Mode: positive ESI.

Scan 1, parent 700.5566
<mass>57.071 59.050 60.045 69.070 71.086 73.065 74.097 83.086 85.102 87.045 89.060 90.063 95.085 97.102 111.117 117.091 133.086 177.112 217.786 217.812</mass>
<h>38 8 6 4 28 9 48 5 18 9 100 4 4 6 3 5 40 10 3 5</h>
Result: Composition C36H78NO11+; not identified further. (p = 0.99). Observed at 633 s.
Assigned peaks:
- 57.071 C4H9+
- 59.050 C3H7O+
- 69.070 C5H9+
- 71.086 C5H11+
- 73.065 C4H9O+
- 83.086 C6H11+
- 85.102 C6H13+
- 87.045 C4H7O2+
- 89.060 C4H9O2+
- 97.102 C7H13+
- 117.091 C6H13O2+
- 133.086 C6H13O3+
- 177.112 C8H17O4+

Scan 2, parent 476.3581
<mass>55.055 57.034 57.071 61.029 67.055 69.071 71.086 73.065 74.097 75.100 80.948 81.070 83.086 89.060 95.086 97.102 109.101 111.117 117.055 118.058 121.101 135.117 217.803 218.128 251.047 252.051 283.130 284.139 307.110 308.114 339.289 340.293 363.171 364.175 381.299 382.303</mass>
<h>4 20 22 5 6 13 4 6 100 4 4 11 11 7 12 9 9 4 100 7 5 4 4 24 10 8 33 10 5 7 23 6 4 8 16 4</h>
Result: Composition C25H50NO7+; not identified further. (p = 1.00). Observed at 613 s.
Assigned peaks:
- 55.055 C4H7+
- 57.034 C3H5O+
- 57.071 C4H9+
- 61.029 C2H5O2+
- 67.055 C5H7+
- 69.071 C5H9+
- 73.065 C4H9O+
- 81.070 C6H9+
- 83.086 C6H11+
- 95.086 C7H11+
- 97.102 C7H13+
- 109.101 C8H13+
- 117.055 C5H9O3+
- 121.101 C9H13+

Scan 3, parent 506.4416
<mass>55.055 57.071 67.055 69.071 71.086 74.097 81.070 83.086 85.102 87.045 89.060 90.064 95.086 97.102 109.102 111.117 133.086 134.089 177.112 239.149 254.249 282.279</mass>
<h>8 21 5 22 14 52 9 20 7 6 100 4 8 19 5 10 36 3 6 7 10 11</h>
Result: Composition C28H60NO6+; not identified further. (p = 1.00). Observed at 639 s.
Assigned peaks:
- 55.055 C4H7+
- 57.071 C4H9+
- 67.055 C5H7+
- 69.071 C5H9+
- 71.086 C5H11+
- 81.070 C6H9+
- 83.086 C6H11+
- 85.102 C6H13+
- 87.045 C4H7O2+
- 95.086 C7H11+
- 97.102 C7H13+
- 109.102 C8H13+
- 111.117 C8H15+
- 239.149 C10H23O6+
- 254.249 C16H32NO+

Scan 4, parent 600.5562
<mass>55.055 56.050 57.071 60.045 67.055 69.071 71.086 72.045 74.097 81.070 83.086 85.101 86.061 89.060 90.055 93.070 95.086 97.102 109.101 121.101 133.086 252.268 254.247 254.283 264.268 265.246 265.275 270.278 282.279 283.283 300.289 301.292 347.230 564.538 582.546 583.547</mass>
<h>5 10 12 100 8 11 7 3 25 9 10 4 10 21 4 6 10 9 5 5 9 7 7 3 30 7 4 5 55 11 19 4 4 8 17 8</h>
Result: Ion C36H74NO5+, likely [M+H]+ of C36H73NO5; structure open. (p = 0.97). Observed at 601 s.
Assigned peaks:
- 55.055 C4H7+
- 56.050 C3H6N+
- 57.071 C4H9+
- 60.045 C2H6NO+
- 67.055 C5H7+
- 69.071 C5H9+
- 71.086 C5H11+
- 74.097 C4H12N+
- 81.070 C6H9+
- 83.086 C6H11+
- 86.061 C4H8NO+
- 93.070 C7H9+
- 95.086 C7H11+
- 97.102 C7H13+
- 109.101 C8H13+
- 121.101 C9H13+
- 564.538 C36H70NO3+ (loss of 2 H2O)
- 582.546 C36H72NO4+ (loss of H2O)

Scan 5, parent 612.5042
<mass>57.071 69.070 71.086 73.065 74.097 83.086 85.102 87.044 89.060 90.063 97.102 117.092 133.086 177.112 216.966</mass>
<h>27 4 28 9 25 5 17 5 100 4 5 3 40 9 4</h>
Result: Composition C32H70NO9+; not identified further. (p = 0.99). Observed at 634 s.
Assigned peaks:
- 57.071 C4H9+
- 69.070 C5H9+
- 71.086 C5H11+
- 73.065 C4H9O+
- 83.086 C6H11+
- 85.102 C6H13+
- 87.044 C4H7O2+
- 97.102 C7H13+

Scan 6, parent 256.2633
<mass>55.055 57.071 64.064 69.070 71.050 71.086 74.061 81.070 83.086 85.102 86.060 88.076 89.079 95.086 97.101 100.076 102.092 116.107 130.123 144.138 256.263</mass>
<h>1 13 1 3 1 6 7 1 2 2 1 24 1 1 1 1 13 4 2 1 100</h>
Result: Putatively Palmitamide (C16H33NO, [M+H]+): CCCCCCCCCCCCCCCC(N)=O In shorthand, FA 16:0 amide. Chain, branch and double-bond positions are not determined. Observed at 606 s.
Assigned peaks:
- 57.071 C4H9+
- 69.070 C5H9+
- 71.050 C4H7O+
- 71.086 C5H11+
- 74.061 C3H8NO+
- 81.070 C6H9+
- 83.086 C6H11+
- 85.102 C6H13+
- 86.060 C4H8NO+
- 88.076 C4H10NO+
- 97.101 C7H13+
- 100.076 C5H10NO+
- 102.092 C5H12NO+
- 116.107 C6H14NO+
- 130.123 C7H16NO+
- 144.138 C8H18NO+
- 256.263 C16H34NO+ precursor

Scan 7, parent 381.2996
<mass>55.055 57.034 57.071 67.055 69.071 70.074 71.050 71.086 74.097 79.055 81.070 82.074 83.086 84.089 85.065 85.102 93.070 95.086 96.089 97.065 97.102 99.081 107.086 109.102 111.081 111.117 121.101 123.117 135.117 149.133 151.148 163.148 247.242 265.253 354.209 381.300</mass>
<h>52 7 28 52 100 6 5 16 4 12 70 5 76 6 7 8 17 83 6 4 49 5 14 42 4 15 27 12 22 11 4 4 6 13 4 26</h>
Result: Composition C23H41O4+; not identified further. (p = 1.00). Observed at 611 s.
Assigned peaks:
- 55.055 C4H7+
- 57.034 C3H5O+
- 57.071 C4H9+
- 67.055 C5H7+
- 69.071 C5H9+
- 71.050 C4H7O+
- 71.086 C5H11+
- 79.055 C6H7+
- 81.070 C6H9+
- 83.086 C6H11+
- 85.065 C5H9O+
- 85.102 C6H13+
- 93.070 C7H9+
- 95.086 C7H11+
- 97.065 C6H9O+
- 97.102 C7H13+
- 99.081 C6H11O+
- 107.086 C8H11+
- 109.102 C8H13+
- 111.117 C8H15+
- 121.101 C9H13+
- 123.117 C9H15+
- 135.117 C10H15+
- 149.133 C11H17+
- 151.148 C11H19+
- 163.148 C12H19+
- 247.242 C18H31+
- 265.253 C18H33O+
- 381.300 C23H41O4+ precursor

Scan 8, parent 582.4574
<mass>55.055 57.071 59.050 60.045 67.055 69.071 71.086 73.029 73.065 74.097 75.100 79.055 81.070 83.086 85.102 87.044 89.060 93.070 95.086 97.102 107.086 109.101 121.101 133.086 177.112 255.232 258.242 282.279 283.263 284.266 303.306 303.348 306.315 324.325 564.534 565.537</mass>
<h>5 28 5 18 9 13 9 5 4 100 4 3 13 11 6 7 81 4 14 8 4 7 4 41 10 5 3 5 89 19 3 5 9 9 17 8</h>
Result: Composition C30H64NO9+; not identified further. (p = 0.98). Observed at 622 s.
Assigned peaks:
- 55.055 C4H7+
- 57.071 C4H9+
- 59.050 C3H7O+
- 67.055 C5H7+
- 69.071 C5H9+
- 71.086 C5H11+
- 73.029 C3H5O2+
- 81.070 C6H9+
- 83.086 C6H11+
- 85.102 C6H13+
- 87.044 C4H7O2+
- 89.060 C4H9O2+
- 93.070 C7H9+
- 95.086 C7H11+
- 97.102 C7H13+
- 109.101 C8H13+
- 133.086 C6H13O3+
- 177.112 C8H17O4+
- 255.232 C16H31O2+
- 282.279 C18H36NO+

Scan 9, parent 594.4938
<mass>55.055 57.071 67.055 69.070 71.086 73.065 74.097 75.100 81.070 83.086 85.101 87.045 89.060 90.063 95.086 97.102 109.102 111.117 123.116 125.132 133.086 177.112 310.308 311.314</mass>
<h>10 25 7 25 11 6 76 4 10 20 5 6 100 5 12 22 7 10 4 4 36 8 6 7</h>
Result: Composition C32H68NO8+; not identified further. Likely class: Organooxygen compounds. (p = 0.91). Observed at 638 s.
Assigned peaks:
- 55.055 C4H7+
- 57.071 C4H9+
- 67.055 C5H7+
- 69.070 C5H9+
- 71.086 C5H11+
- 73.065 C4H9O+
- 81.070 C6H9+
- 83.086 C6H11+
- 85.101 C6H13+
- 87.045 C4H7O2+
- 95.086 C7H11+
- 97.102 C7H13+
- 109.102 C8H13+
- 111.117 C8H15+

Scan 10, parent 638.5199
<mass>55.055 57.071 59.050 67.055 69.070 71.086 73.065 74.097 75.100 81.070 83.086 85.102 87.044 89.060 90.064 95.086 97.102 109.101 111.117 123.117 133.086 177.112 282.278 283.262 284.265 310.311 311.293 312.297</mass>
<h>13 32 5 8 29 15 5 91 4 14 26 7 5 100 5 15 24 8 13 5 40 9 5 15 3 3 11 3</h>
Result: Composition C34H72NO9+; not identified further. Likely class: Organooxygen compounds. (p = 0.97). Observed at 637 s.
Assigned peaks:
- 55.055 C4H7+
- 57.071 C4H9+
- 59.050 C3H7O+
- 67.055 C5H7+
- 69.070 C5H9+
- 71.086 C5H11+
- 73.065 C4H9O+
- 81.070 C6H9+
- 83.086 C6H11+
- 85.102 C6H13+
- 87.044 C4H7O2+
- 95.086 C7H11+
- 97.102 C7H13+
- 109.101 C8H13+
- 111.117 C8H15+
- 123.117 C9H15+

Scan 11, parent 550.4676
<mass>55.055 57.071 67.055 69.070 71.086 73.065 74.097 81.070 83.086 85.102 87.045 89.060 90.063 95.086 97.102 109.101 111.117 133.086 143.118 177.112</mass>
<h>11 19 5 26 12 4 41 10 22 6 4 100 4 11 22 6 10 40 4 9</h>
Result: Composition C30H64NO7+; not identified further. (p = 0.95). Observed at 639 s.
Assigned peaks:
- 55.055 C4H7+
- 57.071 C4H9+
- 67.055 C5H7+
- 69.070 C5H9+
- 71.086 C5H11+
- 73.065 C4H9O+
- 81.070 C6H9+
- 83.086 C6H11+
- 85.102 C6H13+
- 87.045 C4H7O2+
- 95.086 C7H11+
- 97.102 C7H13+
- 109.101 C8H13+
- 111.117 C8H15+

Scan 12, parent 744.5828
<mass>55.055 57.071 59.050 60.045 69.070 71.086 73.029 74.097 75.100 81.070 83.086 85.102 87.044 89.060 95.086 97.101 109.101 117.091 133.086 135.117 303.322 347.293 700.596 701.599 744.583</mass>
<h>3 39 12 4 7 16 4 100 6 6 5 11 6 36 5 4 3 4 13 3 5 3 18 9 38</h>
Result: Composition C38H82NO12+; not identified further. (p = 0.92). Observed at 633 s.
Assigned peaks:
- 57.071 C4H9+
- 59.050 C3H7O+
- 69.070 C5H9+
- 71.086 C5H11+
- 81.070 C6H9+
- 83.086 C6H11+
- 85.102 C6H13+
- 87.044 C4H7O2+
- 89.060 C4H9O2+
- 95.086 C7H11+
- 133.086 C6H13O3+
- 744.583 C38H82NO12+ precursor

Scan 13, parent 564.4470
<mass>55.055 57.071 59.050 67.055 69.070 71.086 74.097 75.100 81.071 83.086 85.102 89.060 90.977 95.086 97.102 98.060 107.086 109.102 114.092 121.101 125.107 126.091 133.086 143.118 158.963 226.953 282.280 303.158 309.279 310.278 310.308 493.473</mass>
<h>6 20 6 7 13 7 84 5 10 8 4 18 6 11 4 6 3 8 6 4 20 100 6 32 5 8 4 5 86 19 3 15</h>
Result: Composition C30H62NO8+; not identified further. (p = 0.99). Observed at 626 s.
Assigned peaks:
- 55.055 C4H7+
- 57.071 C4H9+
- 59.050 C3H7O+
- 67.055 C5H7+
- 69.070 C5H9+
- 71.086 C5H11+
- 81.071 C6H9+
- 83.086 C6H11+
- 85.102 C6H13+
- 95.086 C7H11+
- 97.102 C7H13+
- 109.102 C8H13+
- 282.280 C18H36NO+

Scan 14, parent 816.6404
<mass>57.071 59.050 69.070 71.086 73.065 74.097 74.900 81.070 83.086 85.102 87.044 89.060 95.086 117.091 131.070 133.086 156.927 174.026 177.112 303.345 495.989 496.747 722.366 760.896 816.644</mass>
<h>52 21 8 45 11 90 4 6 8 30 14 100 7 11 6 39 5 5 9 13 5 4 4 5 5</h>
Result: Composition C42H90NO13+; not identified further. (p = 0.98). Observed at 657 s.
Assigned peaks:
- 57.071 C4H9+
- 59.050 C3H7O+
- 69.070 C5H9+
- 71.086 C5H11+
- 73.065 C4H9O+
- 81.070 C6H9+
- 83.086 C6H11+
- 85.102 C6H13+
- 87.044 C4H7O2+
- 89.060 C4H9O2+
- 95.086 C7H11+
- 117.091 C6H13O2+
- 133.086 C6H13O3+
- 177.112 C8H17O4+
- 816.644 C42H90NO13+ precursor

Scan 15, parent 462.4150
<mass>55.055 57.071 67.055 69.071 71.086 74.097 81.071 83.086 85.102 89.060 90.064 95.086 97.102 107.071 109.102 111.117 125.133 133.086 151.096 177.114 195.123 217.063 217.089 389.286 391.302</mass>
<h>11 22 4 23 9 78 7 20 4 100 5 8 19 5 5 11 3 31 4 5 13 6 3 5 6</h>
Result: Composition C26H56NO5+; not identified further. (p = 0.95). Observed at 640 s.
Assigned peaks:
- 55.055 C4H7+
- 57.071 C4H9+
- 67.055 C5H7+
- 69.071 C5H9+
- 71.086 C5H11+
- 81.071 C6H9+
- 83.086 C6H11+
- 85.102 C6H13+
- 95.086 C7H11+
- 97.102 C7H13+
- 107.071 C4H11O3+
- 109.102 C8H13+
- 111.117 C8H15+
- 151.096 C6H15O4+
- 195.123 C8H19O5+

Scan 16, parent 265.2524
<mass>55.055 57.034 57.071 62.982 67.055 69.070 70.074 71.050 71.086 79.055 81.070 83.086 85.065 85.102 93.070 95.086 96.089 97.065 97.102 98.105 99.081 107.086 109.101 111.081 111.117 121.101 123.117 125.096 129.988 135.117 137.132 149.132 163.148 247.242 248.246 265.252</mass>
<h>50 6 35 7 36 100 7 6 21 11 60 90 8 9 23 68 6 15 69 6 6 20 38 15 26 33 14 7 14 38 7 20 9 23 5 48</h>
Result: Composition C18H33O+; not identified further. Likely class: Fatty Acyls. (p = 1.00). Observed at 611 s.
Assigned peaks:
- 55.055 C4H7+
- 57.034 C3H5O+
- 57.071 C4H9+
- 67.055 C5H7+
- 69.070 C5H9+
- 71.050 C4H7O+
- 71.086 C5H11+
- 79.055 C6H7+
- 81.070 C6H9+
- 83.086 C6H11+
- 85.065 C5H9O+
- 85.102 C6H13+
- 93.070 C7H9+
- 95.086 C7H11+
- 97.065 C6H9O+
- 97.102 C7H13+
- 99.081 C6H11O+
- 107.086 C8H11+
- 109.101 C8H13+
- 111.081 C7H11O+
- 111.117 C8H15+
- 121.101 C9H13+
- 123.117 C9H15+
- 125.096 C8H13O+
- 135.117 C10H15+
- 137.132 C10H17+
- 149.132 C11H17+
- 163.148 C12H19+
- 265.252 C18H33O+ precursor

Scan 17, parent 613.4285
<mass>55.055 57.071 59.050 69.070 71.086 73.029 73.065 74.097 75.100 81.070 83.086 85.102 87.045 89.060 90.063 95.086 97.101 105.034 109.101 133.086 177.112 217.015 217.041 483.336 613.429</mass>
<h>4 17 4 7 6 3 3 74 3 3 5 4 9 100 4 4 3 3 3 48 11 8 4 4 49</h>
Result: Ion C32H62NaO9+, likely [M+Na]+ of C32H62O9; structure open. Another ion of the same compound would help confirm this. (p = 0.93). Observed at 625 s.
Assigned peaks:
- 55.055 C4H7+
- 57.071 C4H9+
- 59.050 C3H7O+
- 69.070 C5H9+
- 71.086 C5H11+
- 83.086 C6H11+
- 87.045 C4H7O2+
- 95.086 C7H11+
- 613.429 C32H62NaO9+ precursor

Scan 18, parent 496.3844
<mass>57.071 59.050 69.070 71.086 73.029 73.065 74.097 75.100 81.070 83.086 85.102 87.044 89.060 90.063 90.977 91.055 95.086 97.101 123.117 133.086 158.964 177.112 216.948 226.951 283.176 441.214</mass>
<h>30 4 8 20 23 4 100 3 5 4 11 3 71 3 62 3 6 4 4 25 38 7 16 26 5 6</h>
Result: Composition C25H54NO8+; not identified further. (p = 0.91). Observed at 604 s.
Assigned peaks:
- 57.071 C4H9+
- 69.070 C5H9+
- 71.086 C5H11+
- 73.029 C3H5O2+
- 73.065 C4H9O+
- 81.070 C6H9+
- 83.086 C6H11+
- 85.102 C6H13+
- 89.060 C4H9O2+
- 95.086 C7H11+
- 97.101 C7H13+
- 133.086 C6H13O3+
- 283.176 C12H27O7+

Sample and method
Source given for the study: environmental samples
Acquired on: Q Exactive HF
Preparation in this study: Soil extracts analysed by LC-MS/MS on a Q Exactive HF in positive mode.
Method: positive mode LC-MS/MS, Q Exactive HF
Setting: forest
Material: forest soil
Data set: Tuebingen Forest Soil Meta-Metabolome
Accession: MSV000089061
